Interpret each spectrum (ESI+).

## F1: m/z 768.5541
strong (>30%): 184.0749 [C12H10NO+] 627.5346 [C41H71O4+] 628.5353
medium (5-30%): 81.0712 117.0697 [C9H9+] 146.9858 151.1459 159.1142 164.0083 201.1595 211.9028 267.2622 269.2323 285.2350 330.2782 [C22H36NO+] 341.3066 [C21H41O3+] 387.3930 407.3309 629.5435 697.4647 706.4589 723.4915 [C41H72O8P+ (loss of C2H7N)]
Result: The ion is C43H79NO8P+. Likely class: Glycerophospholipids. Estimated probability 0.99. Observed at 9.2 min.

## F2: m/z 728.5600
strong (>30%): 184.0730 [C5H15NO4P+] 339.2892 [C21H39O3+] 340.2924
medium (5-30%): 86.1022 95.0845 [C7H11+] 105.0690 [C8H9+] 109.1102 117.0676 121.1014 [C9H13+] 197.9863 250.0821 265.2517 [C18H33O+] 276.9799 290.3304 291.2660 292.3057 305.2871 340.3566 [C22H46NO+] 341.3145 390.2759 [C20H41NO4P+] 391.2794 587.5399 [C39H71O3+]
Result: The ion is C41H79NO7P+. Likely class: Glycerophospholipids. Estimated probability 0.97. Observed at 13.3 min.

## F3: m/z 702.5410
strong (>30%): 313.2713 339.2902 [C21H39O3+] 364.2597 [C18H39NO4P+]
medium (5-30%): 95.0858 [C7H11+] 109.1065 121.0989 149.1370 151.1505 152.1100 184.0731 [C5H15NO4P+] 266.2829 [C18H36N+] 279.2695 [C19H35O+] 308.2941 [C20H38NO+] 311.2616 314.2727 340.2895 364.3032 365.2668 [C22H37O4+] 390.2748 [C20H41NO4P+] 438.3056 561.5234 [C37H69O3+] 562.5272
Result: The ion is C39H77NO7P+. Likely class: Glycerophospholipids. Estimated probability 0.99. Observed at 9.8 min.

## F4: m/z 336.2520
strong (>30%): 224.1274 [C12H18NO3+]
medium (5-30%): 91.0613 111.0808 [C7H11O+] 119.0849 [C9H11+] 121.0977 123.0810 [C8H11O+] 136.1114 [C9H14N+] 149.0635 150.0959 152.1163 164.1083 167.0985 182.0876 182.1171 [C10H16NO2+] 194.0800 [C10H12NO3+] 195.0900 [C10H13NO3+•] 196.9162 198.9886 206.1120 215.0830 224.1862 336.2530 [C20H34NO3+ (precursor)]
Result: The ion is C20H34NO3+. Estimated probability 0.98. Observed at 8.6 min.

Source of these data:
Sample origin: Mus musculus
Acquired on: maXis
Preparation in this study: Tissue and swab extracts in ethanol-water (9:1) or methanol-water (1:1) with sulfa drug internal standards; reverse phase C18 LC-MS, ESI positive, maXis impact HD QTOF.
Genotype: germ free
Extract: methanol-water (1:1)
Health: healthy
Sex: female
Method: extraction methanol-water (1:1); C18 positive ESI
Dataset: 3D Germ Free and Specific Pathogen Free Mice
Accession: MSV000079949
